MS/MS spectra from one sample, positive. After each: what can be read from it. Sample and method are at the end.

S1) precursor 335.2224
81.070[25](C6H9+)  95.086[26](C7H11+)  107.086[30](C8H11+)  109.102[39](C8H13+)  121.102[25](C9H13+)  124.076[72]  125.084[46]  126.092[48]  145.102[26](C11H13+ loss of C9H18O4)  147.117[27](C11H15+ loss of C9H16O4)  159.117[24](C12H15+ loss of C8H16O4)  253.195[32](C19H25+ loss of CH6O4)  271.206[27](C19H27O+ loss of CH2O2 + H2O)  317.211[100](C20H29O3+ loss of H2O)
Which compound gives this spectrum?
The ion is C20H31O4+. Estimated probability 0.99. Retention 197 s.
Candidates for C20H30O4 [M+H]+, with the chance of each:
  C=CC1(C)CC(O)C2(CCC3C(C)(C(=O)O)CCCC3(C)C2=O)C1: 0.27
  Agathic acid, C=C1CCC2C(C)(C(=O)O)CCCC2(C)C1CCC(C)=CC(=O)O: 0.13
  none of these: 0.60

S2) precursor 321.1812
55.055[10](C4H7+)  83.086[20](C6H11+)  108.081[60](C7H10N+)  126.092[44](C7H12NO+ loss of C10H13NO3)  136.076[18](C8H10NO+ loss of C9H15NO3)  150.092[81](C9H12NO+ loss of C8H13NO3)  151.095[8]  168.102[100](C9H14NO2+ loss of C8H11NO2)  169.105[10]  178.087[60](C10H12NO2+ loss of C7H13NO2)  196.098[27](C10H14NO3+ loss of C7H11NO)  275.176[32](C16H23N2O2+ loss of CH2O2)  303.171[26](C17H23N2O3+ loss of H2O)  321.181[8](C17H25N2O4+ (precursor))
Which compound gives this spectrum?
The ion is C17H25N2O4+. Estimated probability 1.00. Retention 183 s.

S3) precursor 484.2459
83.086[7](C6H11+)  103.039[14](C4H7O3+)  126.022[13]  126.092[7](C7H12NO+)  128.018[6]  152.071[7](C8H10NO2+)  180.103[5](C10H14NO2+)  271.145[7](C16H19N2O2+)  331.166[22](C18H23N2O4+ loss of C8H11NO2)  332.169[7]  359.161[100](C19H23N2O5+ loss of C7H11NO)  360.164[29]  361.166[5]  465.287[6]
Best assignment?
The ion is C26H34N3O6+. Estimated probability 0.98. Retention 205 s.

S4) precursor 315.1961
107.086[38](C8H11+)  109.102[43](C8H13+)  123.117[42](C9H15+ loss of C11H12O3)  147.117[47](C11H15+ loss of C9H12O3)  191.107[63](C12H15O2+ loss of C8H12O)  209.118[62](C12H17O3+ loss of C8H10)  209.133[49](C16H17+ loss of C4H10O3)  251.180[78](C19H23+ loss of CH2O2 + H2O)  253.196[65](C19H25+ loss of CH2O3)  257.129[59]  269.191[56](C19H25O+ loss of CH2O2)  271.206[72](C19H27O+ loss of CO2)  299.201[45]  315.196[100](C20H27O3+ (precursor))
Which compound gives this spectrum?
The ion is C20H27O3+. Estimated probability 1.00. Retention 212 s.

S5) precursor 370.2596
95.086[62](C7H11+)  107.086[32](C8H11+)  121.102[39](C9H13+)  123.117[30](C9H15+)  145.102[32](C11H13+)  159.117[30](C12H15+)  209.118[100](C12H17O3+ loss of C8H19NO2)  253.195[33](C19H25+ loss of CH11NO5)  271.206[44](C19H27O+ loss of CH9NO4)  275.201[41](C18H27O2+ loss of C2H9NO3)  299.201[32](C20H27O2+ loss of H9NO3)  317.211[100](C20H29O3+ loss of 2 H2O + NH3)  318.215[29]  353.248[78]
Which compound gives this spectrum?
Ion C20H36NO5+, likely [M+NH4]+ of C20H32O5; structure open. Estimated probability 0.98. Retention 213 s.

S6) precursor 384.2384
107.086[31](C8H11+)  121.102[26](C9H13+)  167.107[64](C10H15O2+)  199.149[29](C15H19+ loss of C5H15NO6)  257.191[47](C18H25O+ loss of C2H9NO5)  285.186[100](C19H25O2+ loss of CH9NO4)  286.189[27]  287.202[24](C19H27O2+ loss of CH7NO4)  303.196[93](C19H27O3+ loss of CH7NO3)  304.200[24]  321.206[44](C19H29O4+ loss of CH5NO2)  331.191[67](C20H27O4+ loss of 2 H2O + NH3)  349.202[58](C20H29O5+ loss of H2O + NH3)  367.212[34](C20H31O6+ loss of NH3)
Identity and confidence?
The ion is C20H34NO6+. Estimated probability 1.00. Retention 201 s.

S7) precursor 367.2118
95.086[16](C7H11+)  194.082[9]  225.164[23](C17H21+ loss of C3H10O6)  243.175[40](C17H23O+ loss of C3H8O5)  267.175[14](C19H23O+ loss of CH8O5)  285.185[15](C19H25O2+ loss of CH6O4)  289.180[100](C18H25O3+ loss of C2H6O3)  290.183[21]  291.160[15](C17H23O4+ loss of C3H8O2)  303.196[37](C19H27O3+ loss of CH2O2 + H2O)  331.191[29](C20H27O4+ loss of 2 H2O)  345.051[11]  349.201[26](C20H29O5+ loss of H2O)  367.210[15](C20H31O6+ (precursor))
Annotation?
The ion is C20H31O6+. Estimated probability 0.99. Retention 162 s.

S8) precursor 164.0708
91.054[3]  93.070[2]  100.025[6]  118.035[2]  120.081[14](C8H10N+ loss of CO2)  136.076[100](C8H10NO+ loss of CO)  137.080[9]  140.071[3]  142.967[2]  164.071[26](C9H10NO2+ (precursor))
Best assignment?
The ion is C9H10NO2+. Estimated probability 1.00. Retention 168 s.

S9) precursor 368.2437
95.086[52](C7H11+)  107.086[54](C8H11+)  109.101[82](C8H13+)  147.118[46](C11H15+)  171.117[47](C13H15+ loss of C7H19NO5)  187.112[87](C13H15O+ loss of C7H19NO4)  194.082[100](C10H12NO3+ loss of C10H22O2)  212.092[83](C10H14NO4+ loss of C10H20O)  251.180[98](C19H23+ loss of CH11NO5)  269.191[96](C19H25O+ loss of CH9NO4)  287.201[84](C19H27O2+ loss of CH7NO3)  297.185[66](C20H25O2+ loss of H9NO3)  315.196[66](C20H27O3+ loss of 2 H2O + NH3)  333.207[74](C20H29O4+ loss of H2O + NH3)
Best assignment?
Best ion formula, uncertain: C20H34NO5+. Estimated probability 0.69. Retention 174 s.

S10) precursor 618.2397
70.066[11](C4H8N+)  86.097[11](C5H12N+)  137.060[4](C8H9O2+)  148.004[100](C2H7NNaO3S+)  359.235[5]  395.256[23]  396.259[5]  404.197[5]  419.221[13]  484.250[13]  502.260[17]  503.262[6]  520.273[21](C26H43NNaO6S+ loss of H2O4S)  521.275[8]
Identity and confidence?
Ion C26H45NNaO10S2+, likely [M+Na]+ of C26H45NO10S2; structure open. Likely class: Steroids and steroid derivatives. Estimated probability 0.99. Retention 188 s.

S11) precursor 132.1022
56.965[3]  60.045[2]  69.070[4](C5H9+ loss of CH5NO2)  79.018[4]  86.097[100](C5H12N+ loss of CH2O2)  87.100[6]  88.004[13]  88.024[11]  89.002[7]  97.010[8]  97.029[4]  98.007[4]  115.965[3]  132.102[3](C6H14NO2+ (precursor))
What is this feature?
Ion C6H14NO2+, likely [M+H]+ of C6H13NO2; structure open. Likely class: Carboxylic acids and derivatives. Estimated probability 0.98. Retention 194 s.
Candidates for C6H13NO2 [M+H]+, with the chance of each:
  Leucine, CC(C)CC(N)C(=O)O: 0.07
  Isoleucine, CCC(C)C(N)C(=O)O: 0.06
  Norleucine, CCCCC(N)C(=O)O: 0.04
  none of these: 0.83

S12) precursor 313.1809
95.086[8](C7H11+)  107.086[13](C8H11+)  109.101[10](C8H13+)  147.081[15](C10H11O+ loss of C10H14O2)  161.096[8](C11H13O+ loss of C9H12O2)  173.096[13](C12H13O+ loss of C8H12O2)  187.112[12](C13H15O+ loss of C7H10O2)  209.133[13](C16H17+ loss of C4H8O3)  211.112[39](C15H15O+ loss of C5H10O2)  249.164[12](C19H21+ loss of CH2O2 + H2O)  267.175[100](C19H23O+ loss of CH2O2)  268.178[20]  269.191[12](C19H25O+ loss of CO2)  313.180[19](C20H25O3+ (precursor))
Identity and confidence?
The ion is C20H25O3+. Estimated probability 1.00. Retention 190 s.

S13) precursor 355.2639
81.070[27](C6H9+)  93.070[19](C7H9+)  95.086[22](C7H11+)  105.070[25](C8H9+)  107.086[23](C8H11+)  119.086[18](C9H11+)  133.102[25](C10H13+)  145.102[20](C11H13+)  159.117[25](C12H15+ loss of C12H20O2)  209.133[22](C16H17+ loss of C8H18O2)  213.164[26](C16H21+ loss of C8H14O2)  251.180[28](C19H23+ loss of C5H12O2)  297.185[18](C20H25O2+ loss of C4H10)  355.264[100](C24H35O2+ (precursor))
Best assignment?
The ion is C24H35O2+. Estimated probability 0.99. Retention 207 s.

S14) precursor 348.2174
95.086[5](C7H11+)  107.086[5](C8H11+)  143.086[5](C11H11+)  209.133[9]  211.112[23]  249.164[10](C19H21+ loss of CH9NO4)  267.175[100](C19H23O+ loss of CH7NO3)  268.178[22]  285.185[28](C19H25O2+ loss of CH5NO2)  286.189[5]  303.196[5](C19H27O3+ loss of CH3NO)  313.180[14](C20H25O3+ loss of H2O + NH3)  331.191[38](C20H27O4+ loss of NH3)  332.194[8]
What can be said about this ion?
Ion C20H30NO4+, likely [M+NH4]+ of C20H26O4; structure open. Estimated probability 0.97. Retention 204 s.
Candidates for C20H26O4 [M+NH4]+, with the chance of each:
  C=C(CO)c1ccc2c(c1)C(O)CC1C(C)(C(=O)O)CCCC21C: 0.07
  15-Hydroxy-7-oxodehydroabietic acid, CC(C)(O)c1ccc2c(c1)C(=O)CC1C(C)(C(=O)O)CCCC21C: 0.03
  none of these: 0.90

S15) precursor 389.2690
81.070[15](C6H9+)  95.086[40](C7H11+)  101.060[12](C5H9O2+)  157.102[17](C12H13+)  159.117[13](C12H15+)  211.149[30](C16H19+ loss of C8H18O4)  252.188[18](C19H24+•)  253.195[14](C19H25+ loss of C5H12O4)  270.198[24](C19H26O+•)  335.238[34](C24H31O+ loss of 3 H2O)  353.248[100](C24H33O2+ loss of 2 H2O)  354.251[29]  371.259[64](C24H35O3+ loss of H2O)  372.262[18]
Identity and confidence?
The ion is C24H37O4+. Estimated probability 1.00. Retention 208 s.

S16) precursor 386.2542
86.097[18]  107.086[100](C8H11+)  109.101[11](C8H13+)  121.102[18](C9H13+)  147.081[18](C10H11O+)  167.107[18](C10H15O2+)  229.159[11]  251.180[14](C19H23+ loss of CH13NO6)  269.191[24](C19H25O+ loss of CH11NO5)  275.164[26](C17H23O3+ loss of C3H13NO3)  287.201[19](C19H27O2+ loss of CH9NO4)  315.196[60](C20H27O3+ loss of H9NO3)  316.199[13]  333.206[34](C20H29O4+ loss of 2 H2O + NH3)
Identity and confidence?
Ion C20H36NO6+, likely [M+NH4]+ of C20H32O6; structure open. Likely class: Prenol lipids. Estimated probability 0.97. Retention 186 s.

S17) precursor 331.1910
75.044[7](C3H7O2+)  95.086[6](C7H11+)  173.097[9](C12H13O+ loss of C8H14O3)  187.112[8](C13H15O+ loss of C7H12O3)  209.133[15](C16H17+ loss of C4H10O4)  211.112[54](C15H15O+ loss of C5H12O3)  211.149[6](C16H19+ loss of C4H8O4)  212.116[10]  249.164[11](C19H21+ loss of CH6O4)  267.175[100](C19H23O+ loss of CH2O2 + H2O)  268.178[23]  285.185[42](C19H25O2+ loss of CH2O2)  286.189[9]  331.191[10](C20H27O4+ (precursor))
What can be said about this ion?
The ion is C20H27O4+. Estimated probability 1.00. Retention 199 s.

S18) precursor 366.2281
173.097[4](C12H13O+ loss of C8H19NO4)  187.112[4]  209.133[9]  211.112[24]  212.116[4]  249.164[8](C19H21+ loss of CH11NO5)  267.175[100](C19H23O+ loss of CH9NO4)  268.178[23]  285.185[30](C19H25O2+ loss of CH7NO3)  286.189[6]  313.180[18](C20H25O3+ loss of 2 H2O + NH3)  314.184[5]  331.191[52](C20H27O4+ loss of H2O + NH3)  332.194[13]
Best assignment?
Ion C20H32NO5+, likely [M+NH4]+ of C20H28O5; structure open. Estimated probability 0.95. Retention 204 s.

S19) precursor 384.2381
86.097[40]  107.086[70](C8H11+)  167.107[32](C10H15O2+)  180.103[47](C10H14NO2+)  199.149[35](C15H19+ loss of C5H15NO6)  257.190[31](C18H25O+ loss of C2H9NO5)  267.174[42](C19H23O+ loss of CH11NO5)  285.185[100](C19H25O2+ loss of CH9NO4)  303.196[49](C19H27O3+ loss of CH7NO3)  315.196[54]  331.191[54](C20H27O4+ loss of 2 H2O + NH3)  331.227[37]  333.206[44]  349.201[66](C20H29O5+ loss of H2O + NH3)
Identity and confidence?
The ion is C20H34NO6+. Estimated probability 0.95. Retention 187 s.

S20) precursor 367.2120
109.102[55](C8H13+)  145.102[44](C11H13+)  187.112[69](C13H15O+ loss of C7H16O5)  251.180[69](C19H23+ loss of CH8O6)  267.175[66](C19H23O+ loss of CH8O5)  269.190[96](C19H25O+ loss of CH6O5)  285.185[79](C19H25O2+ loss of CH6O4)  287.201[67](C19H27O2+ loss of CH4O4)  297.185[63]  313.180[54](C20H25O3+ loss of 3 H2O)  315.196[52]  331.191[100](C20H27O4+ loss of 2 H2O)  333.207[70]  349.201[69](C20H29O5+ loss of H2O)
Annotation?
The ion is C20H31O6+. Estimated probability 1.00. Retention 173 s.

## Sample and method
Organism: Mus musculus
Mass spectrometer: Q-Exactive
Run details: genotype: Apoe knockout; material: feces
Study: ApoEKO IHC mousegut
